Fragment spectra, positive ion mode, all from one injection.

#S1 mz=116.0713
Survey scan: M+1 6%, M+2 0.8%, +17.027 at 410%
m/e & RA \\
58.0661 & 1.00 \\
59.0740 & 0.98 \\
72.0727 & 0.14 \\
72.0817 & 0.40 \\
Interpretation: Composition C5H10NO2+; not identified further. May be an in-source fragment. (p = 1.00). RT 11.1 min. CE 35.
Peak formulas, by exact mass: 58.0661 C3H8N+ (C2H2O2 lost) | 72.0817 C4H10N+ (CO2 lost)

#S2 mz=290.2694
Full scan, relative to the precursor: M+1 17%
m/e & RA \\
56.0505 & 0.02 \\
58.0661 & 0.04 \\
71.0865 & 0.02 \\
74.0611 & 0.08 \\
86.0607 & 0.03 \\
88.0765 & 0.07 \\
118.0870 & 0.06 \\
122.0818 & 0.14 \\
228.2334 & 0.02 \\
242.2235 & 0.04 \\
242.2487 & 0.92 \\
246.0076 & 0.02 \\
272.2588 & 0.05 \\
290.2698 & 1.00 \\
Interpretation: Composition C16H36NO3+; not identified further. Class: Organonitrogen compounds. (p = 0.99). RT 22.8 min. CE 35.
Peak formulas, by exact mass: 58.0661 C3H8N+ | 74.0611 C3H8NO+ | 88.0765 C4H10NO+ | 118.0870 C5H12NO2+ | 122.0818 C4H12NO3+ | 242.2487 C15H32NO+ (CH4O2 lost) | 272.2588 C16H34NO2+ (H2O lost) | 290.2698 precursor

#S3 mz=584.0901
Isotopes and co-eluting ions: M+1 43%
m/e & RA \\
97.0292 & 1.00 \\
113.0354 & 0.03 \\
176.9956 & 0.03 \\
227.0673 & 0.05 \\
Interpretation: [M+NH4]+, C15H24N2O17P2, O=c1nc(O)ccn1C1OC(COP(=O)(O)OP(=O)(O)OC2OC(CO)C(O)C(O)C2O)C(O)C1O, Uridine diphosphate glucose [level 2] No standard was run, so an isomer is possible. (Nucleosides, nucleotides, and analogues > Pyrimidine nucleotides). RT 9.6 min. CE 35.
Peak formulas, by exact mass: 97.0292 C5H5O2+ | 113.0354 C4H5N2O2+ | 176.9956 C5H6O5P+ | 227.0673 C9H11N2O5+

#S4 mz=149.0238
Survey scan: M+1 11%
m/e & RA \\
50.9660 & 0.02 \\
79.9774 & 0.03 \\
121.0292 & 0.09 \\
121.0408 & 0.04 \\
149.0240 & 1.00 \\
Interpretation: Composition C8H5O3+; not identified further. May be an in-source fragment. (p = 0.92). RT 22.9 min. CE 35.
Peak formulas, by exact mass: 121.0292 C7H5O2+ (CO lost) | 149.0240 precursor

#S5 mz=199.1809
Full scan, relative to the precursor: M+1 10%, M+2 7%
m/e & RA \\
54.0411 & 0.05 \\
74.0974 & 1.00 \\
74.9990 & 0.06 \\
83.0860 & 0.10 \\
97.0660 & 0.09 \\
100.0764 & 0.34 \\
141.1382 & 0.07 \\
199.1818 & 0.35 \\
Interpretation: C11H23N2O+; most likely C11H22N2O as [M+H]+. No structure assigned. Class: Organic carbonic acids and derivatives. (p = 0.94). RT 27.4 min. CE 35.
Peak formulas, by exact mass: 74.0974 C4H12N+ | 83.0860 C6H11+ | 97.0660 C6H9O+ | 100.0764 C5H10NO+ (C6H13N lost) | 199.1818 precursor
Structure candidates for C11H22N2O [M+H]+, most likely first: 3-cyclohexyl-1,1-diethylurea, CCN(CC)C(=O)NC1CCCCC1, p=20% | other, p=80%

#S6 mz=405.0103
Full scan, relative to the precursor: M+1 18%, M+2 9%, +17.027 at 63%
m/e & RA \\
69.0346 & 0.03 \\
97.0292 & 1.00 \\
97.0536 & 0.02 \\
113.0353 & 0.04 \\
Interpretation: [M+H]+ of C9H14N2O12P2: Uridine 5'-diphosphate, O=c1ccn(C2OC(COP(=O)(O)OP(=O)(O)O)C(O)C2O)c(=O)[nH]1, or an isomer much like it. Class: Pyrimidine nucleotides. (p = 0.96). RT 9.6 min. CE 35.
Peak formulas, by exact mass: 97.0292 C5H5O2+

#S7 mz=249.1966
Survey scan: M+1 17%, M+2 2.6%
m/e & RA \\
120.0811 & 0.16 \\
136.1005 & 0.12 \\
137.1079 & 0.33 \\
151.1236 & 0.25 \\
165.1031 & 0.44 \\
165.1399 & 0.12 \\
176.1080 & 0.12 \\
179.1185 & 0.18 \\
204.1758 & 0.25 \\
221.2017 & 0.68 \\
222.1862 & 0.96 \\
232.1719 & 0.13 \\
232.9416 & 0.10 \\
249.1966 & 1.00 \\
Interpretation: Composition C15H25N2O+; not identified further. (p = 0.92). RT 23.1 min. CE 35.
Peak formulas, by exact mass: 120.0811 C8H10N+ | 136.1005 C8H12N2+• | 137.1079 C8H13N2+ | 151.1236 C9H15N2+ (C6H10O lost) | 165.1031 C9H13N2O+ (C6H12 lost) | 165.1399 C10H17N2+ (C5H8O lost) | 176.1080 C11H14NO+ (C4H11N lost) | 179.1185 C10H15N2O+ (C5H10 lost) | 204.1758 C14H22N+ (CH3NO lost) | 221.2017 C14H25N2+ (CO lost) | 222.1862 C14H24NO+ (HCN lost) | 232.1719 C15H22NO+ (NH3 lost) | 249.1966 precursor

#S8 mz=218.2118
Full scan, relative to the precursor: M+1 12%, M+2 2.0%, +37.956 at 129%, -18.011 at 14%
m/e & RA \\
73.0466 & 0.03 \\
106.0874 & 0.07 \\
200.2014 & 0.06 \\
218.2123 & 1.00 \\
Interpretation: Composition C12H28NO2+; not identified further. (p = 0.95). RT 23.3 min. CE 35.
Peak formulas, by exact mass: 106.0874 C4H12NO2+ | 200.2014 C12H26NO+ (H2O lost) | 218.2123 precursor

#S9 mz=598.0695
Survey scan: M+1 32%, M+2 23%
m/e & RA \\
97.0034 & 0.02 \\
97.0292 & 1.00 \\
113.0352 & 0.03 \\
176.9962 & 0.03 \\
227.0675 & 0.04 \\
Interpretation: C15H26N3O18P2+; most likely C15H22N2O18P2 as [M+NH4]+. No structure assigned. Class: Pyrimidine nucleotides. (p = 0.97). RT 11.6 min. CE 35.
Peak formulas, by exact mass: 97.0292 C5H5O2+
Structure candidates for C15H22N2O18P2 [M+NH4]+, most likely first: Uridine 5'-diphosphoglucuronic acid, O=C(O)C1OC(OP(=O)(O)OP(=O)(O)OCC2OC(n3ccc(=O)[nH]c3=O)C(O)C2O)C(O)C(O)C1O, p=30% | O=CC(O)C(O)C(O)C(O)C(=O)OP(=O)(OCC1OC(n2ccc(=O)[nH]c2=O)C(O)C1O)OP(=O)(O)O, p=7% | O=C(O)C1OC(OC2C(COP(=O)(O)OP(=O)(O)O)OC(n3ccc(=O)[nH]c3=O)C2O)C(O)C(O)C1O, p=6% | O=C(O)C1OC(O)C(OP(=O)(O)OP(=O)(O)OCC2OC(n3ccc(=O)[nH]c3=O)C(O)C2O)C(O)C1O, p=5% | other, p=52%

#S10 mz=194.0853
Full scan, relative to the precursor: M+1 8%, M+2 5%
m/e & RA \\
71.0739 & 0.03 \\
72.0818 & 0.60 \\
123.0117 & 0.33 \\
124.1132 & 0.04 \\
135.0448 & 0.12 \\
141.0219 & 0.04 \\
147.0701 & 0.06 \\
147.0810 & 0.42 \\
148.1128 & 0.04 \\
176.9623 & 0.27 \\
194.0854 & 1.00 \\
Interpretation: Composition C7H16NO3S+; not identified further. This ion alone may not settle the call. (p = 0.98). RT 10.5 min. CE 35.
Peak formulas, by exact mass: 72.0818 C4H10N+ | 123.0117 C3H7O3S+ (C4H9N lost) | 194.0854 precursor

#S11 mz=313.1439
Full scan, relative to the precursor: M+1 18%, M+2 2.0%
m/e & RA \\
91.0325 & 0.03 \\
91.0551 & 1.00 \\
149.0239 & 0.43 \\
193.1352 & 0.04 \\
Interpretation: Composition C19H21O4+; not identified further. (p = 1.00). RT 13.1 min. CE 35.
Peak formulas, by exact mass: 91.0551 C7H7+ | 149.0239 C8H5O3+

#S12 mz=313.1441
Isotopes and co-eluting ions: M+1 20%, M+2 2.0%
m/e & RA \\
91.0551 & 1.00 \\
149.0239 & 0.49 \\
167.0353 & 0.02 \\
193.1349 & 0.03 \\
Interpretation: Composition C19H21O4+; not identified further. Class: Benzene and substituted derivatives. (p = 1.00). RT 11.0 min. CE 35.
Peak formulas, by exact mass: 91.0551 C7H7+ | 149.0239 C8H5O3+

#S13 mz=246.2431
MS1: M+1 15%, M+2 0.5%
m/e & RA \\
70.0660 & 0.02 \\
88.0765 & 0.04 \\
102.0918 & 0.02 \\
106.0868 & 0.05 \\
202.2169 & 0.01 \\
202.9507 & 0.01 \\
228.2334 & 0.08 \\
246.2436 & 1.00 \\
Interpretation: Composition C14H32NO2+; not identified further. (p = 1.00). RT 23.2 min. CE 35.
Peak formulas, by exact mass: 202.2169 C12H28NO+ (C2H4O lost) | 228.2334 C14H30NO+ (H2O lost) | 246.2436 precursor

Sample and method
Organism or sample type: Mus musculus
MS platform: Thermo Q Exactive Orbitrap
Genotype: Akita diabetic dam
Time: embryonic day 10
Treatment: 13C-glucose infusion of dam for 3 hours
Health: diabetic pregnancy (hyperglycemic)
Material: fetal heart
Title: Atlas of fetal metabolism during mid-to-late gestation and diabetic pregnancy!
